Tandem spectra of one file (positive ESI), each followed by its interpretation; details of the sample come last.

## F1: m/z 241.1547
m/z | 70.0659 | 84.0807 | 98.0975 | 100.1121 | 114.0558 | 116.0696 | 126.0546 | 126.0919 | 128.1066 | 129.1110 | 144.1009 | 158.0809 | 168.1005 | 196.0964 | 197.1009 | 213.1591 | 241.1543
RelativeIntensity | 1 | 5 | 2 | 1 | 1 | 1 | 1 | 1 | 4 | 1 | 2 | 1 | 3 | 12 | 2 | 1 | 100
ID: Composition C12H21N2O3+; not identified further. It comes off at 26 s.
Peak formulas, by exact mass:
  241.1543: C12H21N2O3+ (precursor)
  213.1591: C11H21N2O2+ (loss of CO)
  196.0964: C10H14NO3+ (loss of C2H7N)
  158.0809: C7H12NO3+ (loss of C5H9N)
  144.1009: C7H14NO2+ (loss of C5H7NO)
  128.1066: C7H14NO+
  126.0919: C7H12NO+
  126.0546: C6H8NO2+
  116.0696: C5H10NO2+
  100.1121: C6H14N+
  84.0807: C5H10N+
  70.0659: C4H8N+

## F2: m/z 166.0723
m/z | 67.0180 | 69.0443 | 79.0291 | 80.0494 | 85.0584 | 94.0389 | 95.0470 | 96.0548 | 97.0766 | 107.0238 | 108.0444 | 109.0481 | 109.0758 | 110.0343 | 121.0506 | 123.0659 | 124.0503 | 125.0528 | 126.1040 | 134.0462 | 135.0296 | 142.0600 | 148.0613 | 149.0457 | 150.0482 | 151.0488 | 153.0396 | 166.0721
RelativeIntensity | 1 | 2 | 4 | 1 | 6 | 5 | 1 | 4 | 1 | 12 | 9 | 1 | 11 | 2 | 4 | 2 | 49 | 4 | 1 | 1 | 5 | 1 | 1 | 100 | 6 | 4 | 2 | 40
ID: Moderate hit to 7-MeG, n1(C)cnc2[nH]c(=N)nc(O)c21; C6H7N5O as [M+H]+. The formula is firmer than the structure. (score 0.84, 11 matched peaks). It comes off at 22 s.
Peak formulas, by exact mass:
  166.0721: C6H8N5O+ (precursor)
  149.0457: C6H5N4O+ (loss of NH3)
  148.0613: C6H6N5+ (loss of H2O)
  124.0503: C5H6N3O+ (loss of CH2N2)
  123.0659: C5H7N4+ (loss of HNCO)
  121.0506: C5H5N4+ (loss of CH3NO)
  107.0238: C5H3N2O+ (loss of CH5N3)
  96.0548: C4H6N3+ (loss of C2H2N2O)
  94.0389: C4H4N3+ (loss of C2H4N2O)
  79.0291: C4H3N2+ (loss of C2H5N3O)
  69.0443: C3H5N2+ (loss of C3H3N3O)

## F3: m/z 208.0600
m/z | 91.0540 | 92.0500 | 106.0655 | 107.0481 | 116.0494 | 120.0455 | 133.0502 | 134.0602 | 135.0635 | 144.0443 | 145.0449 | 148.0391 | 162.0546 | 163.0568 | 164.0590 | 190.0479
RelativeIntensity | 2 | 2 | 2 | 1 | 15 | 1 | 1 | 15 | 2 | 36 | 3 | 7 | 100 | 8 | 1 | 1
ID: C10H10NO4+; most likely C10H9NO4 as [M+H]+. No structure assigned. It comes off at 109 s.
Candidates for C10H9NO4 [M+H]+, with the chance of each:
  2-(7-hydroxy-2-oxo-1,3-dihydroindol-3-yl)acetic acid, O=C(O)CC1C(=O)Nc2c(O)cccc21 (0.14)
  2-(6-hydroxy-2-oxo-1,3-dihydroindol-3-yl)acetic acid, O=C(O)CC1C(=O)Nc2cc(O)ccc21 (0.05)
  2-(5-hydroxy-2-oxo-1,3-dihydroindol-3-yl)acetic acid, O=C(O)CC1C(=O)Nc2ccc(O)cc21 (in silico) (0.03)
  something else (0.78)
Peak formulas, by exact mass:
  162.0546: C9H8NO2+ (loss of CH2O2)
  148.0391: C8H6NO2+ (loss of C2H4O2)
  144.0443: C9H6NO+ (loss of CH2O2 + H2O)
  134.0602: C8H8NO+ (loss of C2H2O3)
  116.0494: C8H6N+ (loss of C2H4O4)

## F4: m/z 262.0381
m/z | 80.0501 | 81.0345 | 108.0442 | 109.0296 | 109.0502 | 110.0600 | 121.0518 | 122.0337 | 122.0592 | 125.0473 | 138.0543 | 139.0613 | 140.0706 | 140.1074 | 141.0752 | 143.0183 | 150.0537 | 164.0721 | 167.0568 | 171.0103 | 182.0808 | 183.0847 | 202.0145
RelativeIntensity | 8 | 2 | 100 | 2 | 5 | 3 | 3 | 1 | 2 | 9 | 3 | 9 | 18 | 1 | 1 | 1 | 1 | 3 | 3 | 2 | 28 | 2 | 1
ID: C9H12NO6S+; most likely C9H11NO6S as [M+H]+. No structure assigned. It comes off at 40 s.
Candidates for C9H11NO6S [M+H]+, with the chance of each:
  (4-acetamido-2-methoxyphenyl) hydrogen sulfate, COc1cc(NC(C)=O)ccc1OS(=O)(=O)O (0.30)
  COc1ccc(NC(C)=O)cc1OS(=O)(=O)O (in silico) (0.08)
  something else (0.62)
Peak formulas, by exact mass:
  182.0808: C9H12NO3+ (loss of SO3)
  140.0706: C7H10NO2+
  108.0442: C6H6NO+
  80.0501: C5H6N+

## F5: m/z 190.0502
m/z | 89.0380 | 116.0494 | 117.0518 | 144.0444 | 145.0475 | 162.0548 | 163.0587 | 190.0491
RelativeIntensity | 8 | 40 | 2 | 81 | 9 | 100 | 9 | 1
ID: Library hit: Kynurenic acid; C10H7NO3; [M+H]+; c12ccccc1c(O)cc(C(=O)O)n2. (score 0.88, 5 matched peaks). It comes off at 83 s.
Peak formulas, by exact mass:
  190.0491: C10H8NO3+ (precursor)
  162.0548: C9H8NO2+ (loss of CO)
  144.0444: C9H6NO+ (loss of CH2O2)
  116.0494: C8H6N+ (loss of C2H2O3)
  89.0380: C7H5+

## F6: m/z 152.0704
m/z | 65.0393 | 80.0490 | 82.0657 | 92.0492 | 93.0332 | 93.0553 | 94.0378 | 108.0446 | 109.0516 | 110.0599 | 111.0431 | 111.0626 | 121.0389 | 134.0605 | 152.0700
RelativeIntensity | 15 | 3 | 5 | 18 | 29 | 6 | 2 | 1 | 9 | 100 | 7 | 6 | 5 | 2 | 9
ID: Composition C8H10NO2+; not identified further. It comes off at 27 s.
Peak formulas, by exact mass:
  152.0700: C8H10NO2+ (precursor)
  111.0431: C6H7O2+ (loss of C2H3N)
  110.0599: C6H8NO+ (loss of C2H2O)
  93.0332: C6H5O+ (loss of C2H5NO)
  92.0492: C6H6N+ (loss of C2H4O2)
  82.0657: C5H8N+ (loss of C3H2O2)
  65.0393: C5H5+ (loss of C3H5NO2)

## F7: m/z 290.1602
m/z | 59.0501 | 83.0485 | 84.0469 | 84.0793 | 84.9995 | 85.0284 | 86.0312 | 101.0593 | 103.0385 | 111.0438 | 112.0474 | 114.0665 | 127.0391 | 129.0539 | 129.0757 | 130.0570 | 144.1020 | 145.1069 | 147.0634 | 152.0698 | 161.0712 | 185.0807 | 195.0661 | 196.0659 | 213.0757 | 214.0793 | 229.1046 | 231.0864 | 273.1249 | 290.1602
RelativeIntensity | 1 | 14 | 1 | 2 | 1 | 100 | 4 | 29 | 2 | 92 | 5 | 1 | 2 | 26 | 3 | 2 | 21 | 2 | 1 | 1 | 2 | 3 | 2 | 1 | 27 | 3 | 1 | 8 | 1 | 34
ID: Lipid CAR 6:1;O2 (C13H23NO6, [M+H]+), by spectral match. Only the carbons, unsaturation and extra oxygens of the chain are known. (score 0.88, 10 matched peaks). It comes off at 40 s.
Peak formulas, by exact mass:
  290.1602: C13H24NO6+ (precursor)
  231.0864: C10H15O6+ (loss of C3H9N)
  213.0757: C10H13O5+ (loss of C3H11NO)
  144.1020: C7H14NO2+
  129.0539: C6H9O3+
  111.0438: C6H7O2+
  103.0385: C4H7O3+
  101.0593: C5H9O2+
  85.0284: C4H5O2+
  83.0485: C5H7O+

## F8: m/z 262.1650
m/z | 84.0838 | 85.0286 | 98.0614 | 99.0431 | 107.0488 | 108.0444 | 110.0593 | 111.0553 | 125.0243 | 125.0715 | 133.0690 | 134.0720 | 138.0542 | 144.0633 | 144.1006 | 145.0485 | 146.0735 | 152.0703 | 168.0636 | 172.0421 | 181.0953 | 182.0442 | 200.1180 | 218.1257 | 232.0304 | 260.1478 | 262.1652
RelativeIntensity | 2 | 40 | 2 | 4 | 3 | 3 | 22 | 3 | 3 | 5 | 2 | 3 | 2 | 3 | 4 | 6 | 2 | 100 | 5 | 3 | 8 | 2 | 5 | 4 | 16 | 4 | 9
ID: acylcarnitine; CAR 5:0;O; C12H23NO5; [M+H]+. It comes off at 32 s.
Peak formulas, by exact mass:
  262.1652: C12H24NO5+ (precursor)
  145.0485: C6H9O4+
  110.0593: C6H8NO+
  85.0286: C4H5O2+

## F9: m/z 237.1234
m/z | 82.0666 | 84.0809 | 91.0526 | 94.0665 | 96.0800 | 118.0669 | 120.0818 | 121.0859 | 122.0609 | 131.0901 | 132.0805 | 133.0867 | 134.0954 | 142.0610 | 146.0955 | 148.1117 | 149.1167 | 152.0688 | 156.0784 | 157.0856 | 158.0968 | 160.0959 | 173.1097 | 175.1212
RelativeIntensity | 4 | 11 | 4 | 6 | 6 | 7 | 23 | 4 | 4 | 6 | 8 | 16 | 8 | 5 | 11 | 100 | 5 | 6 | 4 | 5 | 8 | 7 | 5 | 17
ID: Composition C12H17N2O3+; not identified further. It comes off at 53 s.
Peak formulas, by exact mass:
  160.0959: C7H14NO3+ (loss of C5H3N)
  158.0968: C11H12N+ (loss of CH5NO3)
  157.0856: C8H13O3+ (loss of C4H4N2)
  148.1117: C10H14N+ (loss of C2H3NO3)
  146.0955: C10H12N+ (loss of C2H5NO3)
  134.0954: C9H12N+
  132.0805: C9H10N+
  96.0800: C6H10N+
  84.0809: C5H10N+

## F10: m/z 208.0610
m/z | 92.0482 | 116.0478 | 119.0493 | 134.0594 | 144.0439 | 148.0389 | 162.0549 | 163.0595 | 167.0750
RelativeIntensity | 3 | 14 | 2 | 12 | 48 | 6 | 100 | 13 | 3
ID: C10H10NO4+; most likely C10H9NO4 as [M+H]+. No structure assigned. It comes off at 108 s.
Candidates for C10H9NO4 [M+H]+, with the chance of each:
  2-(7-hydroxy-2-oxo-1,3-dihydroindol-3-yl)acetic acid, O=C(O)CC1C(=O)Nc2c(O)cccc21 (0.14)
  2-(6-hydroxy-2-oxo-1,3-dihydroindol-3-yl)acetic acid, O=C(O)CC1C(=O)Nc2cc(O)ccc21 (0.05)
  2-(5-hydroxy-2-oxo-1,3-dihydroindol-3-yl)acetic acid, O=C(O)CC1C(=O)Nc2ccc(O)cc21 (in silico) (0.03)
  something else (0.78)
Peak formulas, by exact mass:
  162.0549: C9H8NO2+ (loss of CH2O2)
  148.0389: C8H6NO2+ (loss of C2H4O2)
  144.0439: C9H6NO+ (loss of CH2O2 + H2O)
  134.0594: C8H8NO+ (loss of C2H2O3)

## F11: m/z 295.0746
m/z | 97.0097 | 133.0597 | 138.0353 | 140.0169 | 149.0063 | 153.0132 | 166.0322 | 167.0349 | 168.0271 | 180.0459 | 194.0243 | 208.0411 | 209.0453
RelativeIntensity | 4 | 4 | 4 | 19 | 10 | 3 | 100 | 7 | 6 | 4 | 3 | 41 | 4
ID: Composition C13H15N2O4S+; not identified further. Another ion of the same compound would help confirm this. It comes off at 116 s.
Peak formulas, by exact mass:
  166.0322: C8H8NOS+
  149.0063: C8H5OS+
  140.0169: C6H6NOS+
  97.0097: C5H5S+

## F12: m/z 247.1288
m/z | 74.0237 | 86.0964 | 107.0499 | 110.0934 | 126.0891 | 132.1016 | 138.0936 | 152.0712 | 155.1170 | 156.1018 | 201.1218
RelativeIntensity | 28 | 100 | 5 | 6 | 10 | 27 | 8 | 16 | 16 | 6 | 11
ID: C10H19N2O5+; most likely C10H18N2O5 as [M+H]+. No structure assigned. It comes off at 50 s.
Candidates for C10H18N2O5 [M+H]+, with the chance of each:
  beta-Aspartylleucine, CC(C)CC(NC(=O)CC(N)C(=O)O)C(=O)O (0.45)
  something else (0.55)
Peak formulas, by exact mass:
  156.1018: C8H14NO2+ (loss of C2H5NO3)
  155.1170: C8H15N2O+ (loss of C2H4O4)
  152.0712: C8H10NO2+ (loss of C2H9NO3)
  132.1016: C6H14NO2+
  107.0499: C7H7O+
  86.0964: C5H12N+
  74.0237: C2H4NO2+

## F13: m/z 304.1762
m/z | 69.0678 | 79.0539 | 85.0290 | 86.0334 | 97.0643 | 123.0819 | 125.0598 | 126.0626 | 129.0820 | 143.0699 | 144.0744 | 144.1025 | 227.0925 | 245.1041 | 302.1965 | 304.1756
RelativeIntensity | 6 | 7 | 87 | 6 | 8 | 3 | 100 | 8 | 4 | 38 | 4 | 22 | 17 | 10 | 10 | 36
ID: [M+H]+ of CAR 7:1;O2, C14H25NO6 (rule-based lipid annotation). It comes off at 85 s.
Peak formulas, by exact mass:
  304.1756: C14H26NO6+ (precursor)
  144.1025: C7H14NO2+
  143.0699: C7H11O3+
  125.0598: C7H9O2+
  97.0643: C6H9O+
  85.0290: C4H5O2+
  79.0539: C6H7+

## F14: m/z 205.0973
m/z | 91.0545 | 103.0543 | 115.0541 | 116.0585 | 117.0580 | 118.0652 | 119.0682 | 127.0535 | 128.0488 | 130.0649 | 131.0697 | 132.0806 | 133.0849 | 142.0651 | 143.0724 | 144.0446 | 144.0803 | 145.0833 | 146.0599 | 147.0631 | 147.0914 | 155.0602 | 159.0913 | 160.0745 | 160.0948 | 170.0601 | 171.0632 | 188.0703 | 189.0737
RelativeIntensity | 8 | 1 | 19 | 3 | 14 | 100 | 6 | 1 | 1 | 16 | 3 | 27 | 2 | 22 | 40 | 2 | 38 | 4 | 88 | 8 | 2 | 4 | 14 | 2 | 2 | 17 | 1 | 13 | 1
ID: Neutral formula C11H12N2O2 ([M+H]+); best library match Tryptophan, SMILES NC(Cc1c[nH]c2ccccc12)C(=O)O. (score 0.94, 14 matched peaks). It comes off at 62 s.
Peak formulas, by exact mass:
  188.0703: C11H10NO2+ (loss of NH3)
  170.0601: C11H8NO+ (loss of H2O + NH3)
  159.0913: C10H11N2+ tryptophan immonium
  146.0599: C9H8NO+ (loss of C2H5NO)
  144.0803: C10H10N+ (loss of CH3NO2)
  143.0724: C10H9N+•
  142.0651: C10H8N+ (loss of CH5NO2)
  132.0806: C9H10N+ (piece *Cc1c[nH]c2ccccc12)
  130.0649: C9H8N+ indolylmethyl (quinolinium)
  127.0535: C10H7+ (loss of CH6N2O2)
  118.0652: C8H8N+ (piece *c1c[nH]c2ccccc12)
  117.0580: C8H7N+•
  115.0541: C9H7+ (loss of C2H6N2O2)
  91.0545: C7H7+

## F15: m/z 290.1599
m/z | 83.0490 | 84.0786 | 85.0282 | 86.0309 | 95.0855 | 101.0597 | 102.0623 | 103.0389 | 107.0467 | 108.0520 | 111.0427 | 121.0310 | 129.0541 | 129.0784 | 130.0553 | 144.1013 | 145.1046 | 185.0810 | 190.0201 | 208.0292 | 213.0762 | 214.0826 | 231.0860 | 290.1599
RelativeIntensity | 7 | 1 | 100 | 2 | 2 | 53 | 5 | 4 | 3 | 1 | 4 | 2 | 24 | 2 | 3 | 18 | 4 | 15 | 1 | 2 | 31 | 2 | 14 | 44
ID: CAR 6:1;O2, C13H23NO6, [M+H]+; acylcarnitine by its class-specific fragments. It comes off at 44 s.
Peak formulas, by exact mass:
  290.1599: C13H24NO6+ (precursor)
  231.0860: C10H15O6+ (loss of C3H9N)
  213.0762: C10H13O5+ (loss of C3H11NO)
  185.0810: C9H13O4+
  144.1013: C7H14NO2+
  129.0541: C6H9O3+
  103.0389: C4H7O3+
  101.0597: C5H9O2+
  85.0282: C4H5O2+
  83.0490: C5H7O+

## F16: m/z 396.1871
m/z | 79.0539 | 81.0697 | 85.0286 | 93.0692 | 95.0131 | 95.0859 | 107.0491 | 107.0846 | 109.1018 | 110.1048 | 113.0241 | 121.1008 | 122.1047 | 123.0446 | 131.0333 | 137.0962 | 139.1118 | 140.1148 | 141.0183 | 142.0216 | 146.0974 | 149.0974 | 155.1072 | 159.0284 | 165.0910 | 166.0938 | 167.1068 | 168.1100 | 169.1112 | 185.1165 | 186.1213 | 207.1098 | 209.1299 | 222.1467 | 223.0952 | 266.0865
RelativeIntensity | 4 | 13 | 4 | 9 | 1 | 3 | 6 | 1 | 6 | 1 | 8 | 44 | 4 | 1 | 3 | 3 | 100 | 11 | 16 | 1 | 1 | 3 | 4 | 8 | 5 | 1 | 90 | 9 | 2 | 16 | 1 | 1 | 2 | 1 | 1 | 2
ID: C16H30NO10+; most likely C16H26O10 as [M+NH4]+. No structure assigned. It comes off at 55 s.
Peak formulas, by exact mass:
  185.1165: C10H17O3+
  167.1068: C10H15O2+
  165.0910: C10H13O2+
  159.0284: C6H7O5+
  155.1072: C9H15O2+
  141.0183: C6H5O4+
  139.1118: C9H15O+
  121.1008: C9H13+
  113.0241: C5H5O3+
  109.1018: C8H13+
  107.0491: C7H7O+
  93.0692: C7H9+
  85.0286: C4H5O2+
  81.0697: C6H9+
  79.0539: C6H7+

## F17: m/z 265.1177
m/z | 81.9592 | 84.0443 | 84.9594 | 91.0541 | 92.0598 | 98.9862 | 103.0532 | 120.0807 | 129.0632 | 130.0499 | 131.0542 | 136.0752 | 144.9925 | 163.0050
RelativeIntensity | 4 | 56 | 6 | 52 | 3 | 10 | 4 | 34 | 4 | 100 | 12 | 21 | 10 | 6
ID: Tentative: Phenylacetylglutamine (C13H16N2O4, [M+H]+), NC(=O)CCC(NC(=O)Cc1ccccc1)C(=O)O, or a close isomer. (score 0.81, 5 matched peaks). It comes off at 119 s.
Peak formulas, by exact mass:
  136.0752: C8H10NO+
  130.0499: C5H8NO3+
  91.0541: C7H7+
  84.0443: C4H6NO+

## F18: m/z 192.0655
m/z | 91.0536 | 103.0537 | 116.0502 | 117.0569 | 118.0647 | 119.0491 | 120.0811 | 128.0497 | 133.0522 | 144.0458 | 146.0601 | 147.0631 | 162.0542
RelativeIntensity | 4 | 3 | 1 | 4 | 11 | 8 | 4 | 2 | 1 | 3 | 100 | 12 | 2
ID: C10H9NO3, seen as [M+H]+. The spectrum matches 5-hydroxyindole-3-acetic acid, c1cc(O)cc2c(CC(=O)O)c[nH]c12 (MSI level 2). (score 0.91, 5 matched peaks). It comes off at 93 s.
Peak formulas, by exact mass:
  146.0601: C9H8NO+ (loss of CH2O2)
  119.0491: C8H7O+ (loss of C2H3NO2)
  118.0647: C8H8N+ (loss of C2H2O3)
  91.0536: C7H7+

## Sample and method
Species: Homo sapiens
Instrument: maXis
Preparation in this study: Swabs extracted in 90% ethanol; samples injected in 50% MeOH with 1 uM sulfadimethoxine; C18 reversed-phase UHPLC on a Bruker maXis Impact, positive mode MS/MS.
Material: urine
Treatment: before probiotic supplement
Method: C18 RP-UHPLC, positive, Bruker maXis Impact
Clinical group: pregnant
Dataset: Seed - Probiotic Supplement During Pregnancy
